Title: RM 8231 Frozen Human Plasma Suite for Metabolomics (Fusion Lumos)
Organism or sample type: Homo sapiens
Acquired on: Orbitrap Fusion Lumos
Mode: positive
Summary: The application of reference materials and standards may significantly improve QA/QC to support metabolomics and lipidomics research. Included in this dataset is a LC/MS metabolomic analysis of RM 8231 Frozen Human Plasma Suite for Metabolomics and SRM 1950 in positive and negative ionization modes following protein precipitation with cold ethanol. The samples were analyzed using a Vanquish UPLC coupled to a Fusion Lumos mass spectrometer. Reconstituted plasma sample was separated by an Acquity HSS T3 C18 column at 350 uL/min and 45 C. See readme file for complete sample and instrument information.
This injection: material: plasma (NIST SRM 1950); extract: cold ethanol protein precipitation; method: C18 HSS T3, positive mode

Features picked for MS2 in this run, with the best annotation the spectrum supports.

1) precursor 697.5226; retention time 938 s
71.0720 | 7; 86.0952 | 60 "C5H12N+"; 146.9801 | 59 "C2H5NaO4P+"; 252.2303 | 3; 474.4642 | 6 "C32H60NO+"; 514.4570 | 100; 638.4489 | 44 "C34H66NNaO6P+ (C3H9N lost)"; 697.5223 | 9 "precursor"
Assignment: Lipid SM 32:1;O2 (C37H75N2O6P, [M+Na]+); chains and positions are not fixed.

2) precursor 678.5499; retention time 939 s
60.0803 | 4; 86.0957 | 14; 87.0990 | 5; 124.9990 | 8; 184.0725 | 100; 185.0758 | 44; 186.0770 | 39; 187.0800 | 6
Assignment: Unassigned.

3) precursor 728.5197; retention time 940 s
86.0956 | 14 "C5H12N+"; 124.9990 | 7 "C2H6O4P+"; 184.0724 | 100 "C5H15NO4P+"; 185.0754 | 14
Assignment: PC 32:3, C40H74NO8P, [M+H]+; phosphatidylcholine by its class-specific fragments.

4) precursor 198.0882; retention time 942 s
60.0803 | 15 "C3H10N+"; 70.0644 | 3 "C4H8N+"; 71.0723 | 12; 86.0956 | 75 "C5H12N+"; 101.9491 | 10; 112.9989 | 30 "CH6O4P+ (C5H11N lost)"; 119.9595 | 5; 137.9705 | 3; 139.0145 | 100 "C3H8O4P+ (C3H9N lost)"; 184.0723 | 5; 198.0879 | 23 "precursor"
Assignment: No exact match. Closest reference: Phosphocholine, C[N+](C)(C)CCOP(=O)([O-])O ([M+H]+ 184.0733), shifted by +14.0157 (+CH2). Likely C6H16NO4P, observed as [M+H]+. Probably one more CH2 (methylated form or homolog); the site is not known. The link is tentative.

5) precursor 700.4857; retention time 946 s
57.0694 | 12 "C4H9+"; 71.0724 | 3; 71.0849 | 8 "C5H11+"; 81.0693 | 4; 85.1004 | 4; 86.0957 | 38 "C5H12N+"; 95.0846 | 8 "C7H11+"; 109.1009 | 5 "C8H13+"; 146.9808 | 100 "C2H5NaO4P+"; 211.2050 | 4; 495.4388 | 14 "C31H59O4+"; 517.4214 | 22 "C33H57O4+"; 641.4127 | 10 "C33H63NaO8P+ (C3H9N lost)"; 700.4832 | 6 "precursor"
Assignment: Lipid PC 28:0 (C36H72NO8P, [M+Na]+); chains and positions are not fixed.

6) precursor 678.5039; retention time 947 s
60.0804 | 3; 86.0957 | 10 "C5H12N+"; 124.9989 | 5 "C2H6O4P+"; 184.0724 | 100 "C5H15NO4P+"; 185.0755 | 28; 186.0767 | 13
Assignment: Lipid: PC 28:0 (C36H72NO8P, [M+H]+).

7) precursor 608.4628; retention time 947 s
60.0803 | 4 "C3H10N+"; 86.0957 | 14 "C5H12N+"; 104.1062 | 71 "C5H14NO+"; 124.9990 | 5 "C2H6O4P+"; 184.0725 | 100 "C5H15NO4P+"; 590.4539 | 3; 608.4647 | 11 "precursor"
Assignment: [M+H]+ of LPC 24:0, C32H66NO7P (rule-based lipid annotation).

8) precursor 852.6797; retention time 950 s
60.0803 | 5 "C3H10N+"; 86.0957 | 22 "C5H12N+"; 124.9992 | 7 "C2H6O4P+"; 162.9548 | 11; 184.0724 | 100 "C5H15NO4P+"
Assignment: Level 3: PC O-42:4 | C50H94NO7P | [M+H]+.

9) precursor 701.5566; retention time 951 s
60.0802 | 3; 86.0956 | 12 "C5H12N+"; 124.9989 | 7 "C2H6O4P+"; 184.0725 | 100 "C5H15NO4P+"; 185.0758 | 28; 186.0770 | 12
Assignment: [M+H]+ of SM 34:2;O2, C39H77N2O6P (rule-based lipid annotation).

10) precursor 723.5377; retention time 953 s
71.0722 | 9; 81.0691 | 5 "C6H9+"; 86.0956 | 80 "C5H12N+"; 87.0990 | 16; 146.9806 | 64 "C2H5NaO4P+"; 147.9837 | 8; 148.9848 | 11; 184.0721 | 27; 502.4883 | 8; 540.4736 | 15 "C36H62NO2+"; 541.4778 | 29; 542.4802 | 100; 665.4684 | 8; 666.4727 | 53
Assignment: Likely formula C39H77N2O6P ([M+Na]+, ion C39H77N2NaO6P+). Class: Sphingolipids.

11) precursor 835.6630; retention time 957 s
56.0487 | 4; 71.0719 | 11; 86.0952 | 76 "C5H12N+"; 146.9801 | 67 "C2H5NaO4P+"; 164.9905 | 3; 264.2667 | 3; 390.3716 | 4; 612.6047 | 6 "C42H78NO+"; 652.5974 | 100; 776.5892 | 34 "C44H84NNaO6P+ (C3H9N lost)"; 835.6657 | 7 "precursor"
Assignment: Lipid SM 42:2;O2 (C47H93N2O6P, [M+Na]+); chains and positions are not fixed.

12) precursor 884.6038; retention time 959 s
86.0958 | 1 "C5H12N+"; 184.0718 | 4; 185.0403 | 2 "C6H10NaO5+"; 203.0514 | 2 "C6H12NaO6+"; 259.0786 | 1 "C11H15O7+"; 283.0182 | 1; 305.0818 | 2 "C10H18NaO9+"; 347.0458 | 1; 347.0932 | 17 "C12H20NaO10+"; 365.1039 | 19; 365.1570 | 1 "C19H25O7+"; 560.4986 | 2; 722.5509 | 20; 884.6027 | 100 "precursor"
Assignment: Lipid Hex2Cer 34:1;O2 (C46H87NO13, [M+Na]+); chains and positions are not fixed.

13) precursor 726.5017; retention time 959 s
57.0694 | 7 "C4H9+"; 67.0537 | 4 "C5H7+"; 69.0693 | 5 "C5H9+"; 71.0850 | 6 "C5H11+"; 81.0692 | 5 "C6H9+"; 86.0957 | 38 "C5H12N+"; 95.0848 | 7 "C7H11+"; 109.1004 | 4 "C8H13+"; 146.9808 | 100 "C2H5NaO4P+"; 184.0724 | 9; 521.4553 | 13 "C36H59NO+•"; 543.4374 | 23 "C35H59O4+"; 667.4291 | 8; 726.5035 | 5 "precursor"
Assignment: Lipid PC 30:1 (C38H74NO8P, [M+Na]+); chains and positions are not fixed.

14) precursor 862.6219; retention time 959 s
81.0693 | 3; 82.0644 | 3; 86.0959 | 3; 184.0724 | 8; 252.2670 | 11 "C17H34N+"; 253.2701 | 5; 264.2673 | 100 "C18H34N+"; 265.2707 | 65; 282.2779 | 12 "C18H36NO+"; 283.2813 | 7; 520.5087 | 4; 521.5106 | 9
Assignment: Likely formula C46H87NO13 ([M+H]+, ion C46H88NO13+). Class: Sphingolipids.

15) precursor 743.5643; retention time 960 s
60.0440 | 8 "C2H6NO+"; 71.0725 | 7; 86.0957 | 70 "C5H12N+"; 104.1058 | 8 "C5H14NO+"; 124.9991 | 5; 146.9807 | 54 "C2H5NaO4P+"; 184.0723 | 67; 185.0754 | 7; 300.2896 | 5; 375.2127 | 15; 538.5247 | 5; 560.4995 | 100 "C36H66NO3+"; 684.4890 | 37 "C36H72NNaO7P+ (C3H9N lost)"; 743.5681 | 15 "precursor"
Assignment: Lipid SM 34:0;O3 (C39H81N2O7P, [M+Na]+); chains and positions are not fixed.

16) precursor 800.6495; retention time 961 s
60.0803 | 3; 86.0957 | 24 "C5H12N+"; 124.9989 | 5 "C2H6O4P+"; 146.9809 | 17; 184.0724 | 100 "C5H15NO4P+"; 617.4539 | 9
Assignment: Lipid PC O-38:2 (C46H90NO7P, [M+H]+); chains and positions are not fixed.

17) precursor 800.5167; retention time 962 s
57.0695 | 5 "C4H9+"; 67.0537 | 5 "C5H7+"; 71.0725 | 6; 71.0851 | 5 "C5H11+"; 81.0692 | 5 "C6H9+"; 86.0958 | 49 "C5H12N+"; 91.0536 | 5 "C7H7+"; 95.0848 | 5 "C7H11+"; 124.9989 | 7; 146.9808 | 55 "C2H5NaO4P+"; 184.0723 | 100; 595.4692 | 5 "C39H63O4+"; 617.4497 | 40; 741.4421 | 7 "C41H67NaO8P+ (C3H9N lost)"
Assignment: Composition C44H76NNaO8P+; not identified further. Class: Glycerophospholipids.

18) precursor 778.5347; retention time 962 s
60.0802 | 3; 86.0957 | 15 "C5H12N+"; 87.0990 | 3; 124.9989 | 8 "C2H6O4P+"; 184.0724 | 100 "C5H15NO4P+"; 185.0757 | 24; 186.0769 | 8
Assignment: Level 3: PC 36:6 | C44H76NO8P | [M+H]+. Sum composition; the individual chains are not resolved.

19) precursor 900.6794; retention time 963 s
67.0536 | 7 "C5H7+"; 69.0694 | 5 "C5H9+"; 71.0722 | 3; 81.0692 | 8 "C6H9+"; 83.0849 | 3; 86.0956 | 28 "C5H12N+"; 95.0849 | 5 "C7H11+"; 104.1059 | 3; 109.1004 | 3; 124.9991 | 11 "C2H6O4P+"; 146.9807 | 9; 184.0725 | 100 "C5H15NO4P+"; 261.0270 | 6; 279.0378 | 8
Assignment: Composition C54H95NO7P+; not identified further.

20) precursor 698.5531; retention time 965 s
95.0849 | 4 "C7H11+"; 252.2669 | 16 "C17H34N+"; 264.2671 | 100 "C18H34N+"; 282.2776 | 7 "C18H36NO+"; 518.4907 | 11 "C34H64NO2+"
Assignment: Lipid: HexCer 18:1;O2/16:1 (C40H75NO8, [M+H]+). Double-bond positions are not determined.

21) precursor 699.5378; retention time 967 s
56.0491 | 3; 71.0723 | 5; 86.0955 | 65 "C5H12N+"; 146.9805 | 100 "C2H5NaO4P+"; 252.2672 | 6 "C17H34N+"; 253.2705 | 4; 264.2669 | 37 "C18H34N+"; 265.2704 | 32; 266.2842 | 4; 494.4910 | 16 "C32H64NO2+"; 516.4727 | 89; 519.4949 | 8; 640.4642 | 69 "C34H68NNaO6P+ (C3H9N lost)"; 699.5367 | 14 "precursor"
Assignment: Likely formula C37H77N2O6P ([M+Na]+, ion C37H77N2NaO6P+). Class: Sphingolipids.

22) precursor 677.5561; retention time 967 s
86.0957 | 11 "C5H12N+"; 124.9990 | 6 "C2H6O4P+"; 184.0725 | 100 "C5H15NO4P+"; 185.0759 | 28; 186.0770 | 15
Assignment: [M+H]+ of SM 32:0;O2, C37H77N2O6P (rule-based lipid annotation).

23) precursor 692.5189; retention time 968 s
86.0956 | 11 "C5H12N+"; 124.9988 | 4 "C2H6O4P+"; 184.0724 | 100 "C5H15NO4P+"; 185.0759 | 13; 186.0768 | 11
Assignment: phosphatidylcholine; PC 29:0; C37H74NO8P; [M+H]+.

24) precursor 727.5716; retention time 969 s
60.0803 | 4; 86.0956 | 12 "C5H12N+"; 124.9989 | 8 "C2H6O4P+"; 184.0724 | 100 "C5H15NO4P+"; 185.0757 | 24; 186.0767 | 10
Assignment: Level 3: SM 36:3;O2 | C41H79N2O6P | [M+H]+.

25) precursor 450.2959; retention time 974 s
57.0695 | 9 "C4H9+"; 69.0693 | 5 "C5H9+"; 71.0725 | 5; 71.0847 | 9 "C5H11+"; 85.1007 | 6 "C6H13+"; 86.0957 | 100 "C5H12N+"; 95.0848 | 8 "C7H11+"; 124.9990 | 21 "C2H6O4P+"; 163.0144 | 33 "C5H8O4P+"; 181.0245 | 8 "C5H10O5P+"; 184.0722 | 9 "C5H15NO4P+"; 391.2230 | 26; 418.3186 | 5; 450.2962 | 97 "precursor"
Assignment: Composition C22H45NO6P+; not identified further. Class: Glycerophospholipids.

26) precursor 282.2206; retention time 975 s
57.0693 | 2 "C4H9+"; 95.0853 | 3 "C7H11+"; 134.0954 | 33 "C9H12N+"; 210.1267 | 3 "C15H16N+ (C5H12 lost)"; 211.1343 | 8 "C15H17N+•"; 268.9757 | 4; 282.2204 | 100 "precursor"
Assignment: Composition C20H28N+; not identified further.
Candidates for C20H27N [M+H]+, with the chance of each: N-phenyl-4-(2,4,4-trimethylpentan-2-yl)aniline, CC(C)(C)CC(C)(C)c1ccc(Nc2ccccc2)cc1 (0.10) | DBDPA, CC(C)(C)c1ccc(Nc2ccc(C(C)(C)C)cc2)cc1 (0.04) | something else (0.86)

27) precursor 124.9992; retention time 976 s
55.0538 | 5; 59.9298 | 5; 60.9300 | 10; 61.9273 | 16; 62.9351 | 25; 79.0537 | 6; 79.9376 | 8; 80.9455 | 8; 92.9488 | 5; 97.0275 | 4; 98.9834 | 100 "H4O4P+ (C2H2 lost)"; 108.9403 | 12; 110.9559 | 11; 124.9990 | 31 "precursor"
Assignment: Composition C2H6O4P+; not identified further. May be an in-source fragment.

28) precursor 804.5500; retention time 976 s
60.0803 | 3; 81.0693 | 3; 86.0957 | 15 "C5H12N+"; 124.9989 | 8 "C2H6O4P+"; 184.0725 | 100 "C5H15NO4P+"; 185.0757 | 20; 186.0769 | 8
Assignment: phosphatidylcholine; PC 38:7; C46H78NO8P; [M+H]+. Sum composition; the individual chains are not resolved.

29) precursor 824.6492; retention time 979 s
67.0536 | 5 "C5H7+"; 71.0724 | 6; 81.0691 | 5 "C6H9+"; 86.0957 | 43 "C5H12N+"; 93.0690 | 4; 95.0846 | 5 "C7H11+"; 104.1062 | 4; 124.9988 | 7 "C2H6O4P+"; 146.9809 | 37; 184.0725 | 100 "C5H15NO4P+"; 185.0758 | 21; 186.0771 | 5; 643.4691 | 19; 767.4570 | 4
Assignment: Likely formula C48H90NO7P ([M+H]+, ion C48H91NO7P+). Class: Glycerophospholipids.

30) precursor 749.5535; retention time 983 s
56.0492 | 5 "C3H6N+"; 69.0696 | 6 "C5H9+"; 71.0724 | 12; 81.0691 | 9 "C6H9+"; 86.0956 | 96 "C5H12N+"; 95.0849 | 6 "C7H11+"; 104.1062 | 7 "C5H14NO+"; 124.9992 | 8; 146.9806 | 61 "C2H5NaO4P+"; 159.0759 | 6; 184.0723 | 47; 526.4945 | 6 "C36H64NO+"; 566.4882 | 100; 690.4816 | 34
Assignment: Likely formula C41H79N2O6P ([M+Na]+, ion C41H79N2NaO6P+). Class: Sphingolipids.

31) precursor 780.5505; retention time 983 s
60.0802 | 4; 86.0956 | 14 "C5H12N+"; 124.9989 | 8 "C2H6O4P+"; 184.0724 | 100 "C5H15NO4P+"; 185.0757 | 21; 186.0768 | 8; 264.2675 | 5 "C18H34N+"
Assignment: Level 3: PC 36:5 | C44H78NO8P | [M+H]+.

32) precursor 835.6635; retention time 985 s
55.0539 | 9 "C4H7+"; 67.0537 | 10 "C5H7+"; 71.0722 | 12; 79.0536 | 9 "C6H7+"; 86.0957 | 100 "C5H12N+"; 95.0851 | 10 "C7H11+"; 104.1063 | 17 "C5H14NO+"; 146.9808 | 50 "C2H5NaO4P+"; 184.0723 | 39; 264.2666 | 11 "C18H34N+"; 392.3863 | 14 "C26H50NO+"; 393.3893 | 9; 652.5972 | 62; 776.5904 | 25
Assignment: Likely formula C47H93N2O6P ([M+Na]+, ion C47H93N2NaO6P+). Class: Sphingolipids.

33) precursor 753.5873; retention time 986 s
86.0956 | 20 "C5H12N+"; 124.9989 | 8; 146.9808 | 23 "C2H5NaO4P+"; 184.0724 | 100; 570.4570 | 6 "C31H66NNaO4P+"
Assignment: Composition C41H83N2NaO6P+; not identified further. Class: Sphingolipids.
